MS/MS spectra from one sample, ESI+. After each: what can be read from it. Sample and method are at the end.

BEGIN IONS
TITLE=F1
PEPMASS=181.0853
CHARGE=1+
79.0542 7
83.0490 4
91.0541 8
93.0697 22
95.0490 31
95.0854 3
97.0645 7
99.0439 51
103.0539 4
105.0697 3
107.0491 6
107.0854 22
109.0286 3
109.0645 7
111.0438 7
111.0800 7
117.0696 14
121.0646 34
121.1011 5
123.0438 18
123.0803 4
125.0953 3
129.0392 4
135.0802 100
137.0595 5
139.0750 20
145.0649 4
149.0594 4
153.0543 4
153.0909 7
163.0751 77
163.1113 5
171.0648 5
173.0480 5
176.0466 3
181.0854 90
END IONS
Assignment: Composition C10H13O3+; not identified further. Observed at 40 s.
Peak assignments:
- 79.0542 C6H7+ (loss of C4H6O3)
- 91.0541 C7H7+ (loss of C3H6O3)
- 93.0697 C7H9+ (loss of C3H4O3)
- 95.0490 C6H7O+ (loss of C4H6O2)
- 97.0645 C6H9O+ (loss of C4H4O2)
- 99.0439 C5H7O2+ (loss of C5H6O)
- 107.0491 C7H7O+ (loss of C3H6O2)
- 107.0854 C8H11+ (loss of C2H2O3)
- 109.0645 C7H9O+ (loss of C3H4O2)
- 111.0438 C6H7O2+ (loss of C4H6O)
- 111.0800 C7H11O+ (loss of C3H2O2)
- 117.0696 C9H9+ (loss of CH2O2 + H2O)
- 121.0646 C8H9O+ (loss of C2H4O2)
- 123.0438 C7H7O2+ (loss of C3H6O)
- 123.0803 C8H11O+ (loss of C2H2O2)
- 135.0802 C9H11O+ (loss of CH2O2)
- 137.0595 C8H9O2+ (loss of C2H4O)
- 139.0750 C8H11O2+ (loss of C2H2O)
- 145.0649 C10H9O+ (loss of 2 H2O)
- 153.0543 C8H9O3+ (loss of C2H4)
- 153.0909 C9H13O2+ (loss of CO)
- 163.0751 C10H11O2+ (loss of H2O)
- 181.0854 precursor

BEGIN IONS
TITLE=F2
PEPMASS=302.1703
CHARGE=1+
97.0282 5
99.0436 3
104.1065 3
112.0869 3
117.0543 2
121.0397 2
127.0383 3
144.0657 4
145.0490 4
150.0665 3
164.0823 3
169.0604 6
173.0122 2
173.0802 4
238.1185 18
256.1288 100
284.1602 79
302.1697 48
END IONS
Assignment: Formula C13H23N3O5 ([M+H]+), rings plus double bonds: 4. No structure assigned. Observed at 29 s.
Peak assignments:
- 97.0282 C5H5O2+
- 144.0657 C6H10NO3+ (loss of C7H14N2O2)
- 145.0490 C6H9O4+ (loss of C7H15N3O)
- 169.0604 C7H9N2O3+ (loss of C6H15NO2)
- 173.0802 C8H13O4+ (loss of C5H11N3O)
- 238.1185 C11H16N3O3+ (loss of C2H8O2)
- 256.1288 C11H18N3O4+ (loss of C2H6O)
- 284.1602 C13H22N3O4+ (loss of H2O)
- 302.1697 precursor

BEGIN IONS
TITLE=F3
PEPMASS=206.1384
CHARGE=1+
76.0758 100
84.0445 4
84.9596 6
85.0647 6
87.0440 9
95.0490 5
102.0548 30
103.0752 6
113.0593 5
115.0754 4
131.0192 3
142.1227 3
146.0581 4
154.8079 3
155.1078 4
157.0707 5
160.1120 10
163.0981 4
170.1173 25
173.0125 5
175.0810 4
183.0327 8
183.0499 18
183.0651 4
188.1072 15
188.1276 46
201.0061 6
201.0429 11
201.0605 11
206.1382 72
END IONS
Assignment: Level 3: C9H19NO4 | [M+H]+ | Dexpanthenol or isomer | CC(C)(CO)C(O)C(=O)NCCCO. Class: Lipids and lipid-like molecules > Fatty Acyls. Observed at 31 s.
Peak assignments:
- 76.0758 C3H10NO+ (loss of C6H10O3)
- 84.0445 C4H6NO+ (loss of C5H14O3)
- 85.0647 C5H9O+ (loss of C4H11NO3)
- 95.0490 C6H7O+ (loss of C3H13NO3)
- 102.0548 C4H8NO2+ (loss of C5H12O2)
- 103.0752 C5H11O2+ (loss of C4H9NO2)
- 113.0593 C6H9O2+ (loss of C3H11NO2)
- 142.1227 C8H16NO+ (loss of CH2O2 + H2O)
- 170.1173 C9H16NO2+ (loss of 2 H2O)
- 188.1276 C9H18NO3+ (loss of H2O)
- 206.1382 precursor

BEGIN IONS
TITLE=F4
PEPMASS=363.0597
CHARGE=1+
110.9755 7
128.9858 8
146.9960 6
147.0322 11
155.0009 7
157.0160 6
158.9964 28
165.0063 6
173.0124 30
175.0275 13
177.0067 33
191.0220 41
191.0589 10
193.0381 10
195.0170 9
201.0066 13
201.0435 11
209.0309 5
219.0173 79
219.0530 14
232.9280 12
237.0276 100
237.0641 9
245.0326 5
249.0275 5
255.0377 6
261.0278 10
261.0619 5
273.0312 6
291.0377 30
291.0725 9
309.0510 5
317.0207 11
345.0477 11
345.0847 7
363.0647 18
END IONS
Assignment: Not annotated. Observed at 38 s.

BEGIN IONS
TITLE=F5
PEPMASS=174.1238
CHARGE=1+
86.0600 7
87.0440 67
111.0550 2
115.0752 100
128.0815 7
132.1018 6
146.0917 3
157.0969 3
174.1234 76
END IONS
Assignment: C7H16N3O2+; most likely C7H15N3O2 as [M+H]+. No structure assigned. Class: Carboxylic acids and derivatives. Observed at 35 s.
Peak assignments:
- 86.0600 C4H8NO+ (loss of C3H8N2O)
- 87.0440 C4H7O2+ (loss of C3H9N3)
- 115.0752 C6H11O2+ (loss of CH5N3)
- 128.0815 C5H10N3O+ (loss of C2H6O)
- 132.1018 C6H14NO2+ (loss of CH2N2)
- 174.1234 precursor
Candidates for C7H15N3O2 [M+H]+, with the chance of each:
- ethyl 4-(diaminomethylideneamino)butanoate, CCOC(=O)CCCNC(=N)N (in silico): 0.17
- not listed: 0.83

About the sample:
Study organism: Homo sapiens
Acquired on: Q Exactive
Setting: house
Material: surface swab
Extract: ethanol
Study: Homechem LCMS data
